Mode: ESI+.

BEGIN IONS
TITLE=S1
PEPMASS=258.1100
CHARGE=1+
86.0962 10 C5H12N+
98.9839 20 H4O4P+
104.1066 41 C5H14NO+ choline
105.1098 6
124.9993 100 C2H6O4P+
126.0031 3
143.0092 4
166.0609 5
184.0729 73 C5H15NO4P+ phosphocholine head group
185.0743 7
END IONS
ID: Putatively Glycero-3-phosphocholine (C8H20NO6P, [M+H]+): C[N+](C)(C)CCOP(=O)([O-])OCC(O)CO A positional isomer or stereoisomer could give the same spectrum. Compound class: Lipids and lipid-like molecules / Glycerophospholipids. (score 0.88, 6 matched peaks). Retention time: 16 s.

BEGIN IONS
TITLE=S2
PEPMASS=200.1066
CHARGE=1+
91.0540 6 C7H7+
108.0442 18 C6H6NO+
108.0769 7
108.9976 7
109.0516 100 C6H7NO+•
119.9405 6
132.9554 7
139.0076 6
142.0633 6
153.0670 7
154.0624 14
194.9967 6
200.1084 23 precursor
END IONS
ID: Likely formula C13H13NO ([M+H]+, ion C13H14NO+). (p = 0.98). Retention time: 306 s.

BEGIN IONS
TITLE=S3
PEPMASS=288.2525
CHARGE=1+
88.0754 5 C4H10NO+
102.0558 4 C4H8NO2+
106.0851 11
109.0985 4
115.0582 4
116.9980 4
126.9750 4
135.0431 9
143.0484 4
167.0178 4
173.1351 4
183.1736 4
200.9601 3
201.0489 8
202.9874 5
218.9548 4
227.2010 100 C14H27O2+
228.2040 17
229.2085 6
231.1031 4
242.2459 4
272.9216 3
END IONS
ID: The ion is C16H34NO3+. (p = 0.99). Retention time: 334 s.

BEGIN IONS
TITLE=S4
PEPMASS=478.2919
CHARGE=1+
95.0471 4
95.0878 6
121.1053 4
133.1030 7
139.1090 4
144.9864 5
147.1141 14
170.9316 4
189.1608 7
221.1879 4
221.8797 4
231.9756 4
263.2388 4
279.0370 5
306.2834 8
323.9654 4
325.2088 4
337.2725 100 C21H37O3+
338.2800 25 C17H41NO3P+
378.9956 5
407.0656 4
461.1568 4
END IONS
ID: Fragments are those of a lysophosphatidylethanolamine. Mass fits LPE 18:2, C23H44NO7P, as [M+H]+. The chain is known only by its carbons and double bonds. Retention time: 371 s.

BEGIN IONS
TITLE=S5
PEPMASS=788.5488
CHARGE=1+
161.1336 5
184.0726 100 C5H15NO4P+
185.0735 4
221.1330 5 C17H17+
245.0495 5
304.9908 4
325.0465 5 C14H14O7P+
339.2907 5 C21H39O3+
341.3050 7 C21H41O3+
365.0251 4
386.1142 4
406.0833 4
433.0790 4
437.1120 5
446.0020 5
473.2057 5
524.3199 7
603.5328 27 C39H71O4+
604.5319 22 C38H70NO4+
604.6375 5
606.5471 4 C38H72NO4+
657.2357 5
END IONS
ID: Likely formula C42H78NO10P ([M+H]+, ion C42H79NO10P+). Class: Glycerophospholipids. (p = 0.92). Retention time: 396 s.

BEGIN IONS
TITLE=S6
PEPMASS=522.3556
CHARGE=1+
86.0970 12 C5H12N+
104.1058 27
124.9945 6
131.0011 7
145.0180 6
177.0738 8
184.0724 100 C5H15NO4P+
191.0313 6 C3H12O7P+
211.9332 7
219.0009 7
222.9384 6
239.0887 8
267.9481 11
295.8658 6
333.1599 7
339.2887 10 C21H39O3+
401.1465 7
403.0104 7
407.0857 6
435.0414 7
505.2135 6
522.3505 14 precursor
END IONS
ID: Level 3: LPC 18:1 | C26H52NO7P | [M+H]+. The chain is known only by its carbons and double bonds. Retention time: 402 s.

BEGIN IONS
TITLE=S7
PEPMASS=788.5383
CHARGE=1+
104.1080 6
151.1501 5
155.0135 5
183.1158 4 C14H15+
184.0723 100 C5H15NO4P+
185.0957 4 C13H13O+
265.2463 6
270.0868 5
341.2973 5
354.2943 4
356.2172 4
426.9881 5
435.4987 5
525.3697 4 C30H54O5P+
533.3178 5
544.1555 4
583.3395 4
603.0157 6
603.5386 63
604.5359 21
605.5475 13 C39H73O4+
643.5612 5
END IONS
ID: Likely formula C42H78NO10P ([M+H]+, ion C42H79NO10P+). Class: Glycerophospholipids. (p = 0.92). Retention time: 406 s.

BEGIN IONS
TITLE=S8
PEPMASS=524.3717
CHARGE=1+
86.1010 3
104.1067 9 C5H14NO+
125.0009 6
139.8849 3
184.0736 100 C5H15NO4P+
185.0727 8
242.0550 3
259.9938 3
260.0523 3
303.1893 3
320.7807 3
341.2050 3
341.3057 45 C21H41O3+
342.3062 4
354.3006 4
357.2332 4
407.2503 3
463.3025 3
465.1337 3
465.2339 4
506.3515 5
524.3715 16 precursor
END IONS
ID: Fragments are those of a lysophosphatidylcholine. Mass fits LPC 18:0, C26H54NO7P, as [M+H]+. Retention time: 430 s.

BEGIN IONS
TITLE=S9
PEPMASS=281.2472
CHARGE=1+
83.0866 14
91.0555 39
93.0723 29
95.0871 84
96.0880 20
97.0645 17 C6H9O+
105.0696 84 C8H9+
107.0855 71 C8H11+
109.1014 100 C8H13+
119.0848 79 C9H11+
121.0987 31
123.0806 18 C8H11O+
123.1158 31 C9H15+
133.1011 90 C10H13+
135.1165 29 C10H15+
137.0975 15
147.1172 69 C11H15+
149.1311 20
161.1355 28
175.1494 46
189.1662 21
245.2245 25
END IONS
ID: The ion is C18H33O2+. (p = 1.00). Retention time: 487 s.

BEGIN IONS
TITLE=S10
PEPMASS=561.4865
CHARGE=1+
95.0842 27
109.1023 41
119.0849 18 C9H11+
121.1020 36 C9H13+
123.1160 35 C9H15+
133.1004 33 C10H13+
147.1166 39 C11H15+
149.1321 32 C11H17+
151.1132 29
161.1325 56 C12H17+
163.1491 60
175.1487 36 C13H19+
179.1444 35
189.1635 24 C14H21+
193.1579 35 C13H21O+
207.1767 19
221.2251 48 C16H29+
245.2266 100 C18H29+
246.2306 19
263.2365 65 C18H31O+
543.4764 33 C36H63O3+
561.4899 68 precursor
END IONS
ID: The ion is C36H65O4+. Class: Fatty Acyls. (p = 0.99). Retention time: 487 s.

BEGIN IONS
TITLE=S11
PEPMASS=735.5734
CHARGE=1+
184.0733 12 C9H12O4+•
185.0752 2
379.2811 100 C21H40NaO4+
380.2859 27
END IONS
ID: The ion is C42H80NaO8+. Class: Glycerolipids. (p = 0.95). Retention time: 490 s.

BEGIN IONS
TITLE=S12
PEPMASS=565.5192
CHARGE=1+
97.1004 11 C7H13+
107.0868 14
109.1027 11
111.1167 8 C8H15+
121.1025 19
123.1175 9 C9H15+
135.1163 27 C10H15+
137.1335 10
139.1109 30 C9H15O+
149.1325 34 C11H17+
153.1281 17 C10H17O+
163.1471 19 C12H19+
167.1423 17 C11H19O+
191.1808 15
247.2427 90 C18H31+
248.2466 15
265.2523 100 C18H33O+
266.2533 24
311.2910 11
368.3503 28
529.4998 24 C36H65O2+
530.5001 9
END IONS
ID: The ion is C36H69O4+. Class: Fatty Acyls. (p = 1.00). Retention time: 513 s.

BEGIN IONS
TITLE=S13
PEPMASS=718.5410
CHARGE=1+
97.1007 18 C7H13+
107.0843 7
123.1182 7
184.0719 43 C9H12O4+•
239.2361 12 C16H31O+
282.2795 9 C18H36NO+
303.2380 7
308.2961 7 C20H38NO+
313.2906 10
338.2697 7 C20H36NO3+
339.2887 9 C21H39O3+
363.9539 8
387.6512 7
408.7430 8
474.8216 7
480.3066 8 C23H47NO7P+
577.5216 100 C37H69O4+
578.5267 63 C33H73NO4P+
579.5379 17
715.5955 20
716.5969 9
718.5377 8 precursor
END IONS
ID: The ion is C39H77NO8P+. Class: Glycerophospholipids. (p = 0.95). Retention time: 533 s.

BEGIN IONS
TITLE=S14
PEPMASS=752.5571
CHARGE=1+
91.0554 11
121.1046 16
131.0858 13 C10H11+
133.0996 19
147.1223 10
180.1179 8
184.0726 14 C5H15NO4P+
203.2019 9
205.1976 8
215.1476 8
266.2786 9
269.2296 31
292.3154 13
307.2965 17
361.2750 100 C23H37O3+
362.2755 42
363.2887 17 C23H39O3+
387.2931 12 C28H37N+•
389.3089 9
390.2834 17
392.3053 10
612.5388 8
END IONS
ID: The ion is C43H79NO7P+. (p = 0.92). Retention time: 575 s.

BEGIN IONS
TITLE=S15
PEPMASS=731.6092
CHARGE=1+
86.0959 4
95.0835 2
117.0965 4
184.0738 100 C5H15NO4P+
185.0765 14
207.1437 2
247.2414 2
264.2804 3
292.3111 2
338.2818 2
339.2883 12 C21H39O3+
367.3192 3
460.8074 2
591.5757 2
END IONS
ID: SM 36:1;O2, C41H83N2O6P, [M+H]+; sphingomyelin by its class-specific fragments. Retention time: 587 s.

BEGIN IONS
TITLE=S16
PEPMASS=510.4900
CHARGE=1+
224.2375 2
228.2310 4
236.2381 10 C16H30N+
252.2708 12
264.2690 100 C18H34N+
265.2726 20
282.2786 13 C18H36NO+
492.4831 2
END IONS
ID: [M+H]+ of Cer 18:1;O2/14:0, C32H63NO3 (rule-based lipid annotation). Retention time: 613 s.

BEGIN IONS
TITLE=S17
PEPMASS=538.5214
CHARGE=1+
224.2389 3
236.2373 8
237.2395 2
252.2674 13 C17H34N+
254.2449 4
264.2693 100 C18H34N+
265.2744 20
282.2814 20
283.2799 5
END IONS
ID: Lipid Cer 18:1;O2/16:0 (C34H67NO3, [M+H]+), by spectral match. Double-bond positions are not determined. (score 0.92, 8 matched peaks). Retention time: 645 s.

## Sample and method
Species: Homo sapiens
MS platform: maXis
Study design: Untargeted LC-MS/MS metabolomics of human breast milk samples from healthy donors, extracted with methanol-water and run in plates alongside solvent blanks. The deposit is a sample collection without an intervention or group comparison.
Run details: material: breast milk; method: positive ESI, C18 RP-UPLC, maXis Impact, 5 uL injection; extract: methanol-water (4:1); clinical group: healthy
